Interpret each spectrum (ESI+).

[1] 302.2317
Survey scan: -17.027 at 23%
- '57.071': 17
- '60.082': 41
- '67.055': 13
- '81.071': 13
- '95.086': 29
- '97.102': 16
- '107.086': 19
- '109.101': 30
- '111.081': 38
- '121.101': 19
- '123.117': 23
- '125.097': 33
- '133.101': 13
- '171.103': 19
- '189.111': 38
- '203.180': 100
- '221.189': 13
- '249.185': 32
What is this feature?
Composition C16H32NO4+; not identified further. (p = 1.00). Elutes at 775 s. CE 30.
Assigned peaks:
57.071 = C4H9+
67.055 = C5H7+
81.071 = C6H9+
95.086 = C7H11+
97.102 = C7H13+
107.086 = C8H11+
109.101 = C8H13+
111.081 = C7H11O+
121.101 = C9H13+
123.117 = C9H15+
125.097 = C8H13O+
133.101 = C10H13+
171.103 = C9H15O3+
203.180 = C15H23+ (loss of CH9NO4)
249.185 = C16H25O2+ (loss of 2 H2O + NH3)

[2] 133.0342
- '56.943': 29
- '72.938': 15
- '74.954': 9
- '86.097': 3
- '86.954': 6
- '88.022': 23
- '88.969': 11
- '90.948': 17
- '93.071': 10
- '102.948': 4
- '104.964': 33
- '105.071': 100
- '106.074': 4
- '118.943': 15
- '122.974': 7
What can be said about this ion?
No confident match or formula. Elutes at 779 s. CE 30.

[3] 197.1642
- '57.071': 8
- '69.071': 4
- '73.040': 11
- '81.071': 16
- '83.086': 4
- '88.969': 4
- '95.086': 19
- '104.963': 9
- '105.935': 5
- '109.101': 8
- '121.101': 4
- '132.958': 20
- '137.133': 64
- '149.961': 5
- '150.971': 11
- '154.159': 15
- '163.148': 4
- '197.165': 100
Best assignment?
Ion C11H21N2O+, likely [M+H]+ of C11H20N2O; structure open. (p = 0.92). Elutes at 779 s. CE 30.
Assigned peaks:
57.071 = C4H9+
69.071 = C5H9+
73.040 = C2H5N2O+
81.071 = C6H9+
83.086 = C6H11+
95.086 = C7H11+
109.101 = C8H13+ (loss of C3H8N2O)
121.101 = C9H13+ (loss of C2H8N2O)
137.133 = C10H17+ (loss of CH4N2O)
154.159 = C10H20N+ (loss of HNCO)
197.165 = precursor
Possible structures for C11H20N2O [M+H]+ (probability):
CC(C)=CCCC(C)=CCNC(N)=O (in silico) 6%
7,7,9-trimethyl-1-oxa-3-azaspiro[4.5]dec-2-en-2-amine, CC1CC(C)(C)CC2(CN=C(N)O2)C1 5%
none of these 89%

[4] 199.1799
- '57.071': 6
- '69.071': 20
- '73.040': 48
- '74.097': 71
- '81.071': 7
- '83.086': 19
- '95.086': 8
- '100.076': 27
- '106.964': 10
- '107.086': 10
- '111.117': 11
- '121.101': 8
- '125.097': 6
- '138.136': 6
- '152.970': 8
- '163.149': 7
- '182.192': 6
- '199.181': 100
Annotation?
Ion C11H23N2O+, likely [M+H]+ of C11H22N2O; structure open. (p = 0.90). Elutes at 782 s. CE 30.
Assigned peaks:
57.071 = C4H9+
69.071 = C5H9+
73.040 = C2H5N2O+
74.097 = C4H12N+
81.071 = C6H9+
83.086 = C6H11+
95.086 = C7H11+
100.076 = C5H10NO+ (loss of C6H13N)
107.086 = C8H11+ (loss of C3H12N2O)
111.117 = C8H15+ (loss of C3H8N2O)
121.101 = C9H13+ (loss of C2H10N2O)
125.097 = C8H13O+ (loss of C3H10N2)
199.181 = precursor
Possible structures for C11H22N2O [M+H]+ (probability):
3-cyclohexyl-1,1-diethylurea, CCN(CC)C(=O)NC1CCCCC1 10%
none of these 90%

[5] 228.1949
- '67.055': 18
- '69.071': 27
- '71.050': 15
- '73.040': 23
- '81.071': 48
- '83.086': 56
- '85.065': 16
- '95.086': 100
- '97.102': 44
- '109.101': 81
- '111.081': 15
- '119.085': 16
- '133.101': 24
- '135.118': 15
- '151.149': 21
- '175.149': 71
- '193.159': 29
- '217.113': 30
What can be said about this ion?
Composition C13H26NO2+; not identified further. Class: Fatty Acyls. (p = 1.00). Elutes at 790 s. CE 30.
Assigned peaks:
67.055 = C5H7+
69.071 = C5H9+
71.050 = C4H7O+
81.071 = C6H9+
83.086 = C6H11+
85.065 = C5H9O+
95.086 = C7H11+
97.102 = C7H13+
109.101 = C8H13+
111.081 = C7H11O+
119.085 = C9H11+
133.101 = C10H13+ (loss of C3H13NO2)
135.118 = C10H15+ (loss of C3H11NO2)
151.149 = C11H19+ (loss of C2H7NO2)
175.149 = C13H19+ (loss of 2 H2O + NH3)
193.159 = C13H21O+ (loss of H2O + NH3)

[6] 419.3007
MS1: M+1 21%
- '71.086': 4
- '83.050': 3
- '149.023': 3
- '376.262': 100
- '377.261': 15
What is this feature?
Unassigned. Elutes at 790 s. CE 30.

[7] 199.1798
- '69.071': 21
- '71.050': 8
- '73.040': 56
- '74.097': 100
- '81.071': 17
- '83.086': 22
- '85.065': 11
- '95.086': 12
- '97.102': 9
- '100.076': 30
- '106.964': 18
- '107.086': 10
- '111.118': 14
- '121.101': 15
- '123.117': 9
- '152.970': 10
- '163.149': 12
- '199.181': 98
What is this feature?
Ion C11H23N2O+, likely [M+H]+ of C11H22N2O; structure open. (p = 0.91). Elutes at 793 s. CE 30.
Assigned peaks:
69.071 = C5H9+
71.050 = C4H7O+
73.040 = C2H5N2O+
74.097 = C4H12N+
81.071 = C6H9+
83.086 = C6H11+
85.065 = C5H9O+
95.086 = C7H11+
97.102 = C7H13+
100.076 = C5H10NO+ (loss of C6H13N)
107.086 = C8H11+ (loss of C3H12N2O)
111.118 = C8H15+ (loss of C3H8N2O)
121.101 = C9H13+ (loss of C2H10N2O)
123.117 = C9H15+ (loss of C2H8N2O)
199.181 = precursor
Possible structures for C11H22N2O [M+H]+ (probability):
3-cyclohexyl-1,1-diethylurea, CCN(CC)C(=O)NC1CCCCC1 10%
none of these 90%

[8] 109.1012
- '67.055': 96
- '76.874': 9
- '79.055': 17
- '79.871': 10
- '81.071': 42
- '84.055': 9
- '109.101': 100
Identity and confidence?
Composition C8H13+; not identified further. (p = 1.00). Elutes at 796 s. CE 30.
Assigned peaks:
67.055 = C5H7+ (loss of C3H6)
79.055 = C6H7+ (loss of C2H6)
81.071 = C6H9+ (loss of C2H4)
109.101 = precursor

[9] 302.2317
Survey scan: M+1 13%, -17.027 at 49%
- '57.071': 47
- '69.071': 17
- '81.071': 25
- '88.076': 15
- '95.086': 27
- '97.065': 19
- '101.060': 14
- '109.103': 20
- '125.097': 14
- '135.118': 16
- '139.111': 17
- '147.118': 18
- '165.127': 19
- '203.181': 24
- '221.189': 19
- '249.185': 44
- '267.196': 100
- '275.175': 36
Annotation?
Ion C16H32NO4+, likely [M+NH4]+ of C16H28O4; structure open. (p = 0.96). Elutes at 797 s. CE 30.
Assigned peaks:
57.071 = C4H9+
69.071 = C5H9+
81.071 = C6H9+
95.086 = C7H11+
97.065 = C6H9O+
101.060 = C5H9O2+
109.103 = C8H13+
125.097 = C8H13O+
135.118 = C10H15+
139.111 = C9H15O+
147.118 = C11H15+
165.127 = C11H17O+
203.181 = C15H23+ (loss of CH9NO4)
249.185 = C16H25O2+ (loss of 2 H2O + NH3)
267.196 = C16H27O3+ (loss of H2O + NH3)

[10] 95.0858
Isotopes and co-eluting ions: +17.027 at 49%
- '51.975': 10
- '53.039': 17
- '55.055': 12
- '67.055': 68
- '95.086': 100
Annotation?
Composition C7H11+; not identified further. (p = 1.00). Elutes at 799 s. CE 30.
Assigned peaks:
53.039 = C4H5+ (loss of C3H6)
55.055 = C4H7+ (loss of C3H4)
67.055 = C5H7+ (loss of C2H4)
95.086 = precursor

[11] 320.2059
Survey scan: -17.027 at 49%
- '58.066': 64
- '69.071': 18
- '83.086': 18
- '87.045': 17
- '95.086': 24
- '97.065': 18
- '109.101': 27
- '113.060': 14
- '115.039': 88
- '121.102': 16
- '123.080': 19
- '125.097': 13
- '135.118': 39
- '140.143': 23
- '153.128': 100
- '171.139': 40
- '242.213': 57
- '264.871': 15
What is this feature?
Composition C15H30NO6+; not identified further. (p = 0.95). Elutes at 800 s. CE 30.
Assigned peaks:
69.071 = C5H9+
83.086 = C6H11+
87.045 = C4H7O2+
95.086 = C7H11+
97.065 = C6H9O+
109.101 = C8H13+
113.060 = C6H9O2+
115.039 = C5H7O3+
121.102 = C9H13+
123.080 = C8H11O+
125.097 = C8H13O+
135.118 = C10H15+
153.128 = C10H17O+
171.139 = C10H19O2+

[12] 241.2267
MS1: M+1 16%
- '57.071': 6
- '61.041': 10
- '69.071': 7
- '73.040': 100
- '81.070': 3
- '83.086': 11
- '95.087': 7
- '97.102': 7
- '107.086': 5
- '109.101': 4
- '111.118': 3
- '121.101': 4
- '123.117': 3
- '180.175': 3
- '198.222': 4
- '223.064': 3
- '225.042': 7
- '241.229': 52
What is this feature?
Ion C14H29N2O+, likely [M+H]+ of C14H28N2O; structure open. (p = 0.86). Elutes at 804 s. CE 30.
Assigned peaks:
57.071 = C4H9+
69.071 = C5H9+
73.040 = C2H5N2O+
83.086 = C6H11+
95.087 = C7H11+
97.102 = C7H13+
107.086 = C8H11+
109.101 = C8H13+
121.101 = C9H13+
198.222 = C13H28N+ (loss of HNCO)
241.229 = precursor
Possible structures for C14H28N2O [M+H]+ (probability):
4-undecylimidazolidin-2-one, CCCCCCCCCCCC1CNC(=O)N1 8%
5,5-dipentyl-1,3-diazinan-2-one, CCCCCC1(CCCCC)CNC(=O)NC1 7%
4,5,6-tri(propan-2-yl)-1,3-diazepan-2-one, CC(C)C1CNC(=O)NC(C(C)C)C1C(C)C 4%
CCCCCC1(CCCCC)CCNC(=O)N1 (in silico) 3%
none of these 78%

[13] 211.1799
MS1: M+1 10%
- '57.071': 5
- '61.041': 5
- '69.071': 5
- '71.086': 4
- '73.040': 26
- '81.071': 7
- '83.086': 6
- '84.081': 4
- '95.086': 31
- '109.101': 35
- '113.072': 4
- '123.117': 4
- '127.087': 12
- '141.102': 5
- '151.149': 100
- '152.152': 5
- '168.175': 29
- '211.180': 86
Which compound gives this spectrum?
Composition C12H23N2O+; not identified further. (p = 0.97). Elutes at 804 s. CE 30.
Assigned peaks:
57.071 = C4H9+
69.071 = C5H9+
73.040 = C2H5N2O+
81.071 = C6H9+
83.086 = C6H11+
95.086 = C7H11+
109.101 = C8H13+
113.072 = C5H9N2O+ (loss of C7H14)
123.117 = C9H15+ (loss of C3H8N2O)
127.087 = C6H11N2O+ (loss of C6H12)
141.102 = C7H13N2O+ (loss of C5H10)
151.149 = C11H19+ (loss of CH4N2O)
168.175 = C11H22N+ (loss of HNCO)
211.180 = precursor

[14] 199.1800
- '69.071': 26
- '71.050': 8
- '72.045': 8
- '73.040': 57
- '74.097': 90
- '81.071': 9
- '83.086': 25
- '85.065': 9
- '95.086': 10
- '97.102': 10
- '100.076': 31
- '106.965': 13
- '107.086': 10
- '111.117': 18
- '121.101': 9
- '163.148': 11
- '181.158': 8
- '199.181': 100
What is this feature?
Ion C11H23N2O+, likely [M+H]+ of C11H22N2O; structure open. (p = 0.90). Elutes at 804 s. CE 30.
Assigned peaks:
69.071 = C5H9+
71.050 = C4H7O+
72.045 = C3H6NO+
73.040 = C2H5N2O+
74.097 = C4H12N+
81.071 = C6H9+
83.086 = C6H11+
85.065 = C5H9O+
95.086 = C7H11+
97.102 = C7H13+
100.076 = C5H10NO+ (loss of C6H13N)
107.086 = C8H11+ (loss of C3H12N2O)
111.117 = C8H15+ (loss of C3H8N2O)
121.101 = C9H13+ (loss of C2H10N2O)
199.181 = precursor
Possible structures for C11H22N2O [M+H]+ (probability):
3-cyclohexyl-1,1-diethylurea, CCN(CC)C(=O)NC1CCCCC1 10%
none of these 90%

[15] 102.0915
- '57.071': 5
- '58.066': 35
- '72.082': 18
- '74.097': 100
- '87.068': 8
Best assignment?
Composition C5H12NO+; not identified further. (p = 0.94). Elutes at 809 s. CE 30.
Assigned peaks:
57.071 = C4H9+ (loss of CH3NO)
58.066 = C3H8N+ (loss of C2H4O)
72.082 = C4H10N+ (loss of CH2O)
74.097 = C4H12N+ (loss of CO)

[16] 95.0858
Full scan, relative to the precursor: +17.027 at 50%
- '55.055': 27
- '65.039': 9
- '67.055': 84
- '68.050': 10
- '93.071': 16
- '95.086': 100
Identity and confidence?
Composition C7H11+; not identified further. (p = 0.99). Elutes at 810 s. CE 30.
Assigned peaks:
55.055 = C4H7+ (loss of C3H4)
65.039 = C5H5+ (loss of C2H6)
67.055 = C5H7+ (loss of C2H4)
95.086 = precursor

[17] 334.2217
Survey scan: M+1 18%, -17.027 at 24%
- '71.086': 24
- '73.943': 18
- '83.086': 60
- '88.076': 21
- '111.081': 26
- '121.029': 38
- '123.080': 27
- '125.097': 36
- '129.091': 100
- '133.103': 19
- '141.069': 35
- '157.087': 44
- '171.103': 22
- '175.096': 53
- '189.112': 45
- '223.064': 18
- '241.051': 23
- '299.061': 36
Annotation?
Composition C16H32NO6+; not identified further. (p = 0.96). Elutes at 812 s. CE 30.
Assigned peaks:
71.086 = C5H11+
83.086 = C6H11+
111.081 = C7H11O+
121.029 = C7H5O2+
123.080 = C8H11O+
125.097 = C8H13O+
129.091 = C7H13O2+
133.103 = C10H13+
157.087 = C8H13O3+
171.103 = C9H15O3+
175.096 = C8H15O4+
189.112 = C9H17O4+

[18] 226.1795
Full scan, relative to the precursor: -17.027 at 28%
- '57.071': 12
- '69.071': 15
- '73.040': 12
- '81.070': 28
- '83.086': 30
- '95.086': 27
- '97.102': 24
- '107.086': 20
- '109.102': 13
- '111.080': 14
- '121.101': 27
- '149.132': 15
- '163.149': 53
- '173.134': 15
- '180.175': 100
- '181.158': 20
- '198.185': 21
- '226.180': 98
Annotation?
Composition C13H24NO2+; not identified further. (p = 1.00). Elutes at 813 s. CE 30.
Assigned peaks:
57.071 = C4H9+
69.071 = C5H9+
81.070 = C6H9+
83.086 = C6H11+
95.086 = C7H11+
97.102 = C7H13+
107.086 = C8H11+
109.102 = C8H13+
111.080 = C7H11O+
121.101 = C9H13+
149.132 = C11H17+ (loss of C2H7NO2)
163.149 = C12H19+ (loss of CH5NO2)
173.134 = C13H17+ (loss of 2 H2O + NH3)
180.175 = C12H22N+ (loss of CH2O2)
181.158 = C12H21O+ (loss of CH3NO)
198.185 = C12H24NO+ (loss of CO)
226.180 = precursor

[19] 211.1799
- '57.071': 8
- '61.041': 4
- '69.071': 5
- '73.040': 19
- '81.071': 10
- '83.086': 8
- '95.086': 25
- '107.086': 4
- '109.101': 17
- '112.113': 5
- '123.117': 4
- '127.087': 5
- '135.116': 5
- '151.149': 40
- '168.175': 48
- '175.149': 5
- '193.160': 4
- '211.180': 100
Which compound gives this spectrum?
Ion C12H23N2O+, likely [M+H]+ of C12H22N2O; structure open. (p = 0.94). Elutes at 815 s. CE 30.
Assigned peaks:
57.071 = C4H9+
69.071 = C5H9+
73.040 = C2H5N2O+
81.071 = C6H9+
83.086 = C6H11+
95.086 = C7H11+
107.086 = C8H11+
109.101 = C8H13+
112.113 = C7H14N+ (loss of C5H9NO)
123.117 = C9H15+ (loss of C3H8N2O)
127.087 = C6H11N2O+ (loss of C6H12)
151.149 = C11H19+ (loss of CH4N2O)
168.175 = C11H22N+ (loss of HNCO)
211.180 = precursor

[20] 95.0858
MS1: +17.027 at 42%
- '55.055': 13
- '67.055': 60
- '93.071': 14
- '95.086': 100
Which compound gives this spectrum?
Composition C7H11+; not identified further. (p = 0.99). Elutes at 821 s. CE 30.
Assigned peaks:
55.055 = C4H7+ (loss of C3H4)
67.055 = C5H7+ (loss of C2H4)
95.086 = precursor

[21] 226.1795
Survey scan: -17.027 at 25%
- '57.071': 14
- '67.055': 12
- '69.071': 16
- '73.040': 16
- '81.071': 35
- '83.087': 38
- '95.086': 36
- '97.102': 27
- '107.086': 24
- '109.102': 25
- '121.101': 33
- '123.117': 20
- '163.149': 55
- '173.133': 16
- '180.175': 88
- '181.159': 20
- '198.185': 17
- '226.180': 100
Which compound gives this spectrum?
Composition C13H24NO2+; not identified further. (p = 1.00). Elutes at 823 s. CE 30.
Assigned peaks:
57.071 = C4H9+
67.055 = C5H7+
69.071 = C5H9+
81.071 = C6H9+
83.087 = C6H11+
95.086 = C7H11+
97.102 = C7H13+
107.086 = C8H11+
109.102 = C8H13+
121.101 = C9H13+
123.117 = C9H15+
163.149 = C12H19+ (loss of CH5NO2)
173.133 = C13H17+ (loss of 2 H2O + NH3)
180.175 = C12H22N+ (loss of CH2O2)
181.159 = C12H21O+ (loss of CH3NO)
226.180 = precursor
Possible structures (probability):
13-amino-13-oxotridecanoic acid, NC(=O)CCCCCCCCCCCC(=O)O as [M+H-H2O]+ (in silico) 9%
azacyclotetradecane-2,14-dione, O=C1CCCCCCCCCCCC(=O)N1 as [M+H]+ 3%
12-(methylamino)-12-oxododecanoic acid, CNC(=O)CCCCCCCCCCC(=O)O as [M+H-H2O]+ 3%
none of these 85%

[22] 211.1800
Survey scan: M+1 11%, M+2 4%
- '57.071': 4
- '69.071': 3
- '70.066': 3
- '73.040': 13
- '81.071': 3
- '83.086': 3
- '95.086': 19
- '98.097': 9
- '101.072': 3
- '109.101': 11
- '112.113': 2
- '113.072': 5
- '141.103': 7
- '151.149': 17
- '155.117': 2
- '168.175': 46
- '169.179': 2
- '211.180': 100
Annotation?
Composition C12H23N2O+; not identified further. (p = 0.97). Elutes at 825 s. CE 30.
Assigned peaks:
57.071 = C4H9+
69.071 = C5H9+
70.066 = C4H8N+
73.040 = C2H5N2O+
81.071 = C6H9+
83.086 = C6H11+
95.086 = C7H11+
98.097 = C6H12N+
101.072 = C4H9N2O+
109.101 = C8H13+
112.113 = C7H14N+ (loss of C5H9NO)
113.072 = C5H9N2O+ (loss of C7H14)
141.103 = C7H13N2O+ (loss of C5H10)
151.149 = C11H19+ (loss of CH4N2O)
168.175 = C11H22N+ (loss of HNCO)
211.180 = precursor

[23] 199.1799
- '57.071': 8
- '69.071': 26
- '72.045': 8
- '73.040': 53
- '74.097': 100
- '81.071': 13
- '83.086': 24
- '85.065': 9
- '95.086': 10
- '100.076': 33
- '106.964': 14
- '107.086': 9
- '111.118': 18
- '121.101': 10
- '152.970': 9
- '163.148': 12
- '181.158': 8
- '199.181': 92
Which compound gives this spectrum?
Ion C11H23N2O+, likely [M+H]+ of C11H22N2O; structure open. (p = 0.90). Elutes at 825 s. CE 30.
Assigned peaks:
57.071 = C4H9+
69.071 = C5H9+
72.045 = C3H6NO+
73.040 = C2H5N2O+
74.097 = C4H12N+
81.071 = C6H9+
83.086 = C6H11+
85.065 = C5H9O+
95.086 = C7H11+
100.076 = C5H10NO+ (loss of C6H13N)
107.086 = C8H11+ (loss of C3H12N2O)
111.118 = C8H15+ (loss of C3H8N2O)
121.101 = C9H13+ (loss of C2H10N2O)
199.181 = precursor
Possible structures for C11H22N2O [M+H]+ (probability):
3-cyclohexyl-1,1-diethylurea, CCN(CC)C(=O)NC1CCCCC1 10%
none of these 90%

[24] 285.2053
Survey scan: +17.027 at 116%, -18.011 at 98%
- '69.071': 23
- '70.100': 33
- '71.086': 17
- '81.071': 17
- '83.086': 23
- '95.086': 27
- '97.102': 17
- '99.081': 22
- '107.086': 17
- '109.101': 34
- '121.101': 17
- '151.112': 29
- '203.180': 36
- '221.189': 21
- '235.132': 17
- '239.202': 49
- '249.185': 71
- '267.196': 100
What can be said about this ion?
Composition C16H29O4+; not identified further. (p = 1.00). Elutes at 829 s. CE 30.
Assigned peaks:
69.071 = C5H9+
71.086 = C5H11+
81.071 = C6H9+
83.086 = C6H11+
95.086 = C7H11+
97.102 = C7H13+
99.081 = C6H11O+
107.086 = C8H11+
109.101 = C8H13+
121.101 = C9H13+
151.112 = C10H15O+
203.180 = C15H23+ (loss of CH6O4)
239.202 = C15H27O2+ (loss of CH2O2)
267.196 = C16H27O3+ (loss of H2O)

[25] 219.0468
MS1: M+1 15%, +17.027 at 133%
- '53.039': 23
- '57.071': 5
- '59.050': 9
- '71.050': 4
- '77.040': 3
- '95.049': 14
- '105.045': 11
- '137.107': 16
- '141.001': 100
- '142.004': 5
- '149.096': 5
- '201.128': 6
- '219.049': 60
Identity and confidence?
C12H10O2S, seen as [M+H]+; assigned to Diphenylsulfone, O=S(=O)(c1ccccc1)c1ccccc1. Class: Benzene and substituted derivatives. (p = 0.91). Elutes at 830 s. CE 30.
Assigned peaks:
53.039 = C4H5+
71.050 = C4H7O+
95.049 = C6H7O+
141.001 = C6H5O2S+ from *S(=O)(=O)c1ccccc1
219.049 = precursor
Possible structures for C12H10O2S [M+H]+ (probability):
Diphenylsulfone, O=S(=O)(c1ccccc1)c1ccccc1 91%
none of these 9%

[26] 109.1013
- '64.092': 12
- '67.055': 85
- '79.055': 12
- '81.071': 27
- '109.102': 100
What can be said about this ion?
Composition C8H13+; not identified further. (p = 1.00). Elutes at 830 s. CE 30.
Assigned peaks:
67.055 = C5H7+ (loss of C3H6)
79.055 = C6H7+ (loss of C2H6)
81.071 = C6H9+ (loss of C2H4)
109.102 = precursor

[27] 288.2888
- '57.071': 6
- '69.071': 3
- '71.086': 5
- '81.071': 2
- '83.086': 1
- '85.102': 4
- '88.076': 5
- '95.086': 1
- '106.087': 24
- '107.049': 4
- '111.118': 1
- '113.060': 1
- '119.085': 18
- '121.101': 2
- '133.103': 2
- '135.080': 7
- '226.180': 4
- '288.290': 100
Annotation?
Composition C17H38NO2+; not identified further. (p = 0.95). Elutes at 833 s. CE 30.
Assigned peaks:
57.071 = C4H9+
69.071 = C5H9+
71.086 = C5H11+
81.071 = C6H9+
83.086 = C6H11+
85.102 = C6H13+
88.076 = C4H10NO+
95.086 = C7H11+
106.087 = C4H12NO2+
111.118 = C8H15+
121.101 = C9H13+
288.290 = precursor

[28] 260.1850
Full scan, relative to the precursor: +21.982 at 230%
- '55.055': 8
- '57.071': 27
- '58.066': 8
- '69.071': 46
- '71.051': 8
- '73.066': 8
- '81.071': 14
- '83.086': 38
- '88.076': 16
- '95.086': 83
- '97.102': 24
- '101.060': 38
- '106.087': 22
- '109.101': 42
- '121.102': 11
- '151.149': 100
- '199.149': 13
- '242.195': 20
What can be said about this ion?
Composition C13H26NO4+; not identified further. (p = 1.00). Elutes at 835 s. CE 30.
Assigned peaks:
55.055 = C4H7+
57.071 = C4H9+
69.071 = C5H9+
73.066 = C4H9O+
81.071 = C6H9+
83.086 = C6H11+
95.086 = C7H11+
97.102 = C7H13+
101.060 = C5H9O2+
109.101 = C8H13+
121.102 = C9H13+
151.149 = C11H19+

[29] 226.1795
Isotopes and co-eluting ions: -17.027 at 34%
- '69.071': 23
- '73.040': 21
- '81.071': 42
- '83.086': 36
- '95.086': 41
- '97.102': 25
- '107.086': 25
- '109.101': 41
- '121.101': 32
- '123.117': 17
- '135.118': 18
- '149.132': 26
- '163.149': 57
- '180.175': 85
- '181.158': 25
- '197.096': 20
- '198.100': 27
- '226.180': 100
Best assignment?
Composition C13H24NO2+; not identified further. (p = 1.00). Elutes at 835 s. CE 30.
Assigned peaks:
69.071 = C5H9+
81.071 = C6H9+
83.086 = C6H11+
95.086 = C7H11+
97.102 = C7H13+
107.086 = C8H11+
109.101 = C8H13+
121.101 = C9H13+
123.117 = C9H15+
135.118 = C10H15+ (loss of C3H9NO2)
163.149 = C12H19+ (loss of CH5NO2)
180.175 = C12H22N+ (loss of CH2O2)
181.158 = C12H21O+ (loss of CH3NO)
226.180 = precursor
Possible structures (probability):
13-amino-13-oxotridecanoic acid, NC(=O)CCCCCCCCCCCC(=O)O as [M+H-H2O]+ (in silico) 9%
azacyclotetradecane-2,14-dione, O=C1CCCCCCCCCCCC(=O)N1 as [M+H]+ 3%
12-(methylamino)-12-oxododecanoic acid, CNC(=O)CCCCCCCCCCC(=O)O as [M+H-H2O]+ 3%
none of these 85%

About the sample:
Organism: Homo sapiens
MS platform: Agilent 6545 QTOF
Genotype: control (empty vector)
Strain: MDA-MB-231
Extract: 80% methanol
Material: breast cancer cells
Sample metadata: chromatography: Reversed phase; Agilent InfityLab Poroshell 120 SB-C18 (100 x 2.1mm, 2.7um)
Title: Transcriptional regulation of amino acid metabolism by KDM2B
